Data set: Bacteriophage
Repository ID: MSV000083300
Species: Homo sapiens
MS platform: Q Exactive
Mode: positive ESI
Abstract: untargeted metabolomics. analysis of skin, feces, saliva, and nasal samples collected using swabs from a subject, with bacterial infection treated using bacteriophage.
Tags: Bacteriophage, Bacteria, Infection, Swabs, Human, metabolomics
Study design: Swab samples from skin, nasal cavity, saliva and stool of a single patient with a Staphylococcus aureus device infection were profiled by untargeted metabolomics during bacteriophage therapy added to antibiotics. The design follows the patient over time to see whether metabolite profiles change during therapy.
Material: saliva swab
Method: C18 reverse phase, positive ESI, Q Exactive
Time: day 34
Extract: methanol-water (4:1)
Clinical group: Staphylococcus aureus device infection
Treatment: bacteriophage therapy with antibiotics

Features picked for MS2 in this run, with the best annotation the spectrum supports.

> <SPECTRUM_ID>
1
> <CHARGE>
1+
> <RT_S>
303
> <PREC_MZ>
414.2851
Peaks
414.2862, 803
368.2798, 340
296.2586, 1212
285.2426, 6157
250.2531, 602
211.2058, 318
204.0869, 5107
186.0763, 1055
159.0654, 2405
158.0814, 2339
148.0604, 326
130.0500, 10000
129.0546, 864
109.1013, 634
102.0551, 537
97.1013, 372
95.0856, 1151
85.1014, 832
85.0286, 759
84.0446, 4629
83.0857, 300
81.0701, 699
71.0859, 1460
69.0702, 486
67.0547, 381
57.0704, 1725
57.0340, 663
The ion is C22H40NO6+. Likely class: Carboxylic acids and derivatives. Confidence 0.98.
Peak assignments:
  m/z 414.2862 C22H40NO6+ precursor
  m/z 296.2586 C18H34NO2+
  m/z 285.2426 C17H33O3+
  m/z 250.2531 C17H32N+
  m/z 204.0869 C8H14NO5+
  m/z 186.0763 C8H12NO4+
  m/z 159.0654 C7H11O4+
  m/z 158.0814 C7H12NO3+
  m/z 130.0500 C5H8NO3+
  m/z 129.0546 C6H9O3+
  m/z 109.1013 C8H13+
  m/z 102.0551 C4H8NO2+
  m/z 95.0856 C7H11+
  m/z 85.1014 C6H13+
  m/z 85.0286 C4H5O2+
  m/z 84.0446 C4H6NO+
  m/z 81.0701 C6H9+
  m/z 71.0859 C5H11+
  m/z 69.0702 C5H9+
  m/z 57.0704 C4H9+
  m/z 57.0340 C3H5O+

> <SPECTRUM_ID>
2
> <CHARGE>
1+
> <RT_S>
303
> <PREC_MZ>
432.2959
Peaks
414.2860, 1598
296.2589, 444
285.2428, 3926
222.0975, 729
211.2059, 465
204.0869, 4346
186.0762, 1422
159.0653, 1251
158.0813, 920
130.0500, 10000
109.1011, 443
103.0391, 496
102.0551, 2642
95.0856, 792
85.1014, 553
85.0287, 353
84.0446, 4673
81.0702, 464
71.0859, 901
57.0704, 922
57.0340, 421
C22H42NO7+; most likely C22H41NO7 as [M+H]+. No structure assigned. Likely class: Carboxylic acids and derivatives. Confidence 0.99.
Peak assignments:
  m/z 414.2860 C22H40NO6+
  m/z 296.2589 C18H34NO2+
  m/z 285.2428 C17H33O3+
  m/z 222.0975 C8H16NO6+
  m/z 211.2059 C14H27O+
  m/z 204.0869 C8H14NO5+
  m/z 186.0762 C8H12NO4+
  m/z 159.0653 C7H11O4+
  m/z 158.0813 C7H12NO3+
  m/z 130.0500 C5H8NO3+
  m/z 109.1011 C8H13+
  m/z 103.0391 C4H7O3+
  m/z 102.0551 C4H8NO2+
  m/z 95.0856 C7H11+
  m/z 85.1014 C6H13+
  m/z 84.0446 C4H6NO+
  m/z 81.0702 C6H9+
  m/z 71.0859 C5H11+
  m/z 57.0704 C4H9+
  m/z 57.0340 C3H5O+

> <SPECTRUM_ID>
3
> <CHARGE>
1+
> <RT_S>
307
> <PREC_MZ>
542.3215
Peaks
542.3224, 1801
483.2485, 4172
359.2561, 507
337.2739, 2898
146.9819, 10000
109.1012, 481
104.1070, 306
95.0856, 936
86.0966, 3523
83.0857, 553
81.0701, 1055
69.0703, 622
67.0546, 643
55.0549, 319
C26H50NNaO7P+; most likely C26H50NO7P as [M+Na]+. No structure assigned. Likely class: Glycerophospholipids. Confidence 0.97.
Peak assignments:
  m/z 542.3224 C26H50NNaO7P+ precursor
  m/z 483.2485 C23H41NaO7P+
  m/z 359.2561 C21H36NaO3+
  m/z 337.2739 C21H37O3+
  m/z 146.9819 C2H5NaO4P+
  m/z 109.1012 C8H13+
  m/z 95.0856 C7H11+
  m/z 86.0966 C5H12N+
  m/z 83.0857 C6H11+
  m/z 81.0701 C6H9+
  m/z 69.0703 C5H9+
  m/z 67.0546 C5H7+

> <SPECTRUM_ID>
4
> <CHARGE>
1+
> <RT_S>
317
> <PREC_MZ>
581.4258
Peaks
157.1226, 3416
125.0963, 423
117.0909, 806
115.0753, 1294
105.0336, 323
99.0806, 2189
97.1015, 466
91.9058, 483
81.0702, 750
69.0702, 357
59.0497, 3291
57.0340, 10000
The ion is C30H61O10+. Confidence 0.96.
Peak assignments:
  m/z 157.1226 C9H17O2+
  m/z 125.0963 C8H13O+
  m/z 117.0909 C6H13O2+
  m/z 115.0753 C6H11O2+
  m/z 99.0806 C6H11O+
  m/z 97.1015 C7H13+
  m/z 81.0702 C6H9+
  m/z 59.0497 C3H7O+
  m/z 57.0340 C3H5O+

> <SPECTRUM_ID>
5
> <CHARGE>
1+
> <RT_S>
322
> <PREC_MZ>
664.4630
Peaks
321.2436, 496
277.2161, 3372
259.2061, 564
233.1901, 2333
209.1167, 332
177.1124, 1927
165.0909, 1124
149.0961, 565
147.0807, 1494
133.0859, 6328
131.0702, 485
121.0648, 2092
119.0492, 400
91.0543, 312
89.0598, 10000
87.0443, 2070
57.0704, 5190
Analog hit: Nonoxynol-9 | CCCCCCCCCc1ccc(OCCOCCOCCOCCOCCOCCOCCOCCOCCO)cc1 | [M+NH4]+ | delta +30.0106 | +CH2O. (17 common, 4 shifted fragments) Ion C34H66NO11+, neutral C34H62O11. The link is tentative.
Peak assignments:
  m/z 321.2436 C20H33O3+
  m/z 277.2161 C18H29O2+
  m/z 209.1167 C12H17O3+
  m/z 177.1124 C8H17O4+
  m/z 165.0909 C10H13O2+
  m/z 149.0961 C10H13O+
  m/z 147.0807 C10H11O+
  m/z 133.0859 C6H13O3+
  m/z 131.0702 C6H11O3+
  m/z 121.0648 C8H9O+
  m/z 119.0492 C8H7O+
  m/z 91.0543 C7H7+
  m/z 89.0598 C4H9O2+
  m/z 87.0443 C4H7O2+
  m/z 57.0704 C4H9+

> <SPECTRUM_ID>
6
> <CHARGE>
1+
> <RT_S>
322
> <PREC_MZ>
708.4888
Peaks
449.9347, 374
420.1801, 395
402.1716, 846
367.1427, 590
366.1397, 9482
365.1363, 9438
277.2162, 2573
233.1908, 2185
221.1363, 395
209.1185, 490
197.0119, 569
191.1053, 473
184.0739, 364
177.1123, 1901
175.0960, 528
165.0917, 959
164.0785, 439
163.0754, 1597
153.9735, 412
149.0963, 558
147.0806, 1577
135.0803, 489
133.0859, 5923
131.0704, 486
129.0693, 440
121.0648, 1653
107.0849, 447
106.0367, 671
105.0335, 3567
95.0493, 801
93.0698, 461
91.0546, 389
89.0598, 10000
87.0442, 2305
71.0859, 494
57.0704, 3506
The ion is C36H70NO12+. Likely class: Benzene and substituted derivatives. Confidence 0.97.
Peak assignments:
  m/z 366.1397 C14H24NO10+
  m/z 277.2162 C18H29O2+
  m/z 233.1908 C16H25O+
  m/z 177.1123 C8H17O4+
  m/z 175.0960 C8H15O4+
  m/z 165.0917 C10H13O2+
  m/z 163.0754 C10H11O2+
  m/z 149.0963 C10H13O+
  m/z 147.0806 C10H11O+
  m/z 135.0803 C9H11O+
  m/z 133.0859 C6H13O3+
  m/z 131.0704 C6H11O3+
  m/z 129.0693 C10H9+
  m/z 121.0648 C8H9O+
  m/z 107.0849 C8H11+
  m/z 105.0335 C7H5O+
  m/z 95.0493 C6H7O+
  m/z 93.0698 C7H9+
  m/z 89.0598 C4H9O2+
  m/z 87.0442 C4H7O2+
  m/z 71.0859 C5H11+
  m/z 57.0704 C4H9+

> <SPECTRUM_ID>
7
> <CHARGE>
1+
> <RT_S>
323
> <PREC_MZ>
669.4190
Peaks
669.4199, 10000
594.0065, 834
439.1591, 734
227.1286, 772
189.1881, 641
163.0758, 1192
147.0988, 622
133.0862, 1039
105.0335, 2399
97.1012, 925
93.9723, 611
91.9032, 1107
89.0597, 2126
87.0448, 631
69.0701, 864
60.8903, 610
C34H62NaO11+; most likely C34H62O11 as [M+Na]+. No structure assigned. This ion alone may not settle the call. Confidence 0.93.
Peak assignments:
  m/z 669.4199 C34H62NaO11+ precursor
  m/z 227.1286 C12H19O4+
  m/z 163.0758 C10H11O2+
  m/z 133.0862 C6H13O3+
  m/z 105.0335 C7H5O+
  m/z 97.1012 C7H13+
  m/z 89.0597 C4H9O2+
  m/z 87.0448 C4H7O2+
  m/z 69.0701 C5H9+

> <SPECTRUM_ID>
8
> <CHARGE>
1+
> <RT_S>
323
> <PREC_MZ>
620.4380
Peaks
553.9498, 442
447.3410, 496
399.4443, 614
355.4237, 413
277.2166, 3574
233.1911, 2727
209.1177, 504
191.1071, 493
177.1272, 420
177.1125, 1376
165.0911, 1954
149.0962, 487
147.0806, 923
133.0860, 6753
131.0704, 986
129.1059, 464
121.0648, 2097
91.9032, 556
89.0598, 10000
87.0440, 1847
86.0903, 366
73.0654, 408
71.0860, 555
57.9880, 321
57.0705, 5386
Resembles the [M+NH4]+ spectrum of Nonoxynol-9 (CCCCCCCCCc1ccc(OCCOCCOCCOCCOCCOCCOCCOCCOCCO)cc1, m/z 634.4525); the precursor differs by -CH2. 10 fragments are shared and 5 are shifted. Formula C32H58O10, [M+NH4]+. Probably one CH2 fewer (demethylated form or lower homolog); the site is not known. The link is tentative.
Peak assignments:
  m/z 277.2166 C18H29O2+
  m/z 233.1911 C16H25O+
  m/z 209.1177 C12H17O3+
  m/z 191.1071 C12H15O2+
  m/z 177.1125 C8H17O4+
  m/z 165.0911 C10H13O2+
  m/z 149.0962 C10H13O+
  m/z 147.0806 C10H11O+
  m/z 133.0860 C6H13O3+
  m/z 131.0704 C6H11O3+
  m/z 121.0648 C8H9O+
  m/z 89.0598 C4H9O2+
  m/z 87.0440 C4H7O2+
  m/z 71.0860 C5H11+
  m/z 57.0705 C4H9+

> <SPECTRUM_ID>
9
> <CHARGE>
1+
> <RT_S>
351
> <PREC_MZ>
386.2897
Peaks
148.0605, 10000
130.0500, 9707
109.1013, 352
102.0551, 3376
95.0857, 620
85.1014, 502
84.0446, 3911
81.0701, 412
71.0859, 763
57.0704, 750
C21H39NO5, [M+H]+, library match (level 2). SMILES CCCCCCCCCCCCCCCC(=O)NC(CCC(=O)O)C(=O)O Chain isomers are possible.
Peak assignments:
  m/z 148.0605 C5H10NO4+
  m/z 130.0500 C5H8NO3+
  m/z 109.1013 C8H13+
  m/z 102.0551 C4H8NO2+
  m/z 95.0857 C7H11+
  m/z 85.1014 C6H13+
  m/z 84.0446 C4H6NO+
  m/z 81.0701 C6H9+

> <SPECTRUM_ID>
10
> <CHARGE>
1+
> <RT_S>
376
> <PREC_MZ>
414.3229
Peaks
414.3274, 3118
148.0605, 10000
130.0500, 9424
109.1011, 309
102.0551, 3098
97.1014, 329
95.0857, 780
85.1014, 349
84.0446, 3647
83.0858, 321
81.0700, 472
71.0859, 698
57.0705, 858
[M+H]+ of Glu-C18:0 (C23H43NO5); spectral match. CCCCCCCCCCCCCCCCCC(=O)NC(CCC(=O)O)C(=O)O The spectrum does not place double bonds or branches.
Peak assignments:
  m/z 148.0605 C5H10NO4+
  m/z 130.0500 C5H8NO3+
  m/z 109.1011 C8H13+
  m/z 102.0551 C4H8NO2+
  m/z 97.1014 C7H13+
  m/z 95.0857 C7H11+
  m/z 85.1014 C6H13+
  m/z 84.0446 C4H6NO+
  m/z 83.0858 C6H11+
  m/z 81.0700 C6H9+

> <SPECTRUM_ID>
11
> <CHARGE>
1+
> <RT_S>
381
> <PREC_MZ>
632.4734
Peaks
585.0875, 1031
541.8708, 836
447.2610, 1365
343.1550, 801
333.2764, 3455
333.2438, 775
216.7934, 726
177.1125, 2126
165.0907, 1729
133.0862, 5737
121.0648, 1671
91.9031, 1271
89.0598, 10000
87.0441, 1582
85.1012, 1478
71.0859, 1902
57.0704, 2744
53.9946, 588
C34H66NO9+; most likely C34H62O9 as [M+NH4]+. No structure assigned. Confidence 0.94.
Peak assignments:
  m/z 165.0907 C10H13O2+
  m/z 121.0648 C8H9O+
  m/z 87.0441 C4H7O2+
  m/z 85.1012 C6H13+
  m/z 71.0859 C5H11+
  m/z 57.0704 C4H9+

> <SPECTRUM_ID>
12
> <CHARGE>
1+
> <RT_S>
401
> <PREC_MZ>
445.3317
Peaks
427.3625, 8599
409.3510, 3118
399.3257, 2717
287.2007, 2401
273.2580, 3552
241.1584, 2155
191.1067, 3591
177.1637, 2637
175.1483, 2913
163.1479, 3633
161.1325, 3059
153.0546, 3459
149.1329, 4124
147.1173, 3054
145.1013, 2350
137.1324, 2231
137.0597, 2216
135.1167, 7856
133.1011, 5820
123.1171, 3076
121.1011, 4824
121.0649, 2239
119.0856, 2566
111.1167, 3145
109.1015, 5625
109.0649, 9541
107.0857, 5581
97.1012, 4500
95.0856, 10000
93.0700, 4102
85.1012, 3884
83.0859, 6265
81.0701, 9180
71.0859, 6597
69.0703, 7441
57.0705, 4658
C28H45O4+; most likely C28H44O4 as [M+H]+. No structure assigned. Confidence 0.77.
Peak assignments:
  m/z 399.3257 C27H43O2+
  m/z 287.2007 C19H27O2+
  m/z 273.2580 C20H33+
  m/z 241.1584 C17H21O+
  m/z 191.1067 C12H15O2+
  m/z 177.1637 C13H21+
  m/z 175.1483 C13H19+
  m/z 163.1479 C12H19+
  m/z 161.1325 C12H17+
  m/z 153.0546 C8H9O3+
  m/z 149.1329 C11H17+
  m/z 147.1173 C11H15+
  m/z 145.1013 C11H13+
  m/z 137.1324 C10H17+
  m/z 137.0597 C8H9O2+
  m/z 135.1167 C10H15+
  m/z 133.1011 C10H13+
  m/z 123.1171 C9H15+
  m/z 121.1011 C9H13+
  m/z 121.0649 C8H9O+
  m/z 119.0856 C9H11+
  m/z 111.1167 C8H15+
  m/z 109.1015 C8H13+
  m/z 109.0649 C7H9O+
  m/z 107.0857 C8H11+
  m/z 97.1012 C7H13+
  m/z 95.0856 C7H11+
  m/z 93.0700 C7H9+
  m/z 85.1012 C6H13+
  m/z 83.0859 C6H11+
  m/z 81.0701 C6H9+
  m/z 71.0859 C5H11+
  m/z 69.0703 C5H9+
  m/z 57.0705 C4H9+

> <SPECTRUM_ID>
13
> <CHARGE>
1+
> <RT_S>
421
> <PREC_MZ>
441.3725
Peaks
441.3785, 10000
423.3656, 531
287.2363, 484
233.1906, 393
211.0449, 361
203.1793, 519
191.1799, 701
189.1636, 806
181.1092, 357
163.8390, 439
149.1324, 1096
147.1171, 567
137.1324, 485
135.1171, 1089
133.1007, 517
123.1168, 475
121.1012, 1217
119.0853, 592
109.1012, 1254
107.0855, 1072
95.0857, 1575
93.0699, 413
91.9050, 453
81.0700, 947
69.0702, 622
Level 3: C30H52O4 | [M+H-2H2O]+ | Panaxatriol or isomer | CC1(C)CCCC(C)(C2CCC3(C)C2C(O)CC2C4(C)CCC(O)C(C)(C)C4C(O)CC23C)O1. Belongs to Prenol lipids.
Peak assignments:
  m/z 203.1793 C15H23+
  m/z 189.1636 C14H21+
  m/z 135.1171 C10H15+
  m/z 133.1007 C10H13+
  m/z 123.1168 C9H15+
  m/z 121.1012 C9H13+
  m/z 119.0853 C9H11+
  m/z 109.1012 C8H13+
  m/z 107.0855 C8H11+
  m/z 95.0857 C7H11+
  m/z 93.0699 C7H9+
  m/z 81.0700 C6H9+
  m/z 69.0702 C5H9+

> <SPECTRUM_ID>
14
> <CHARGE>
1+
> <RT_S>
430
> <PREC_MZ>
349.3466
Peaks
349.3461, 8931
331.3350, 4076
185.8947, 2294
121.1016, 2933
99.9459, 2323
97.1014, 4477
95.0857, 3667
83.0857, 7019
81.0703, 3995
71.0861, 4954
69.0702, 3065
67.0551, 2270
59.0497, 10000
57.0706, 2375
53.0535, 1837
The ion is C24H45O+. Likely class: Fatty Acyls. Confidence 0.99.
Peak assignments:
  m/z 349.3461 C24H45O+ precursor
  m/z 121.1016 C9H13+
  m/z 97.1014 C7H13+
  m/z 95.0857 C7H11+
  m/z 83.0857 C6H11+
  m/z 81.0703 C6H9+
  m/z 71.0861 C5H11+
  m/z 69.0702 C5H9+
  m/z 67.0551 C5H7+
  m/z 59.0497 C3H7O+
  m/z 57.0706 C4H9+
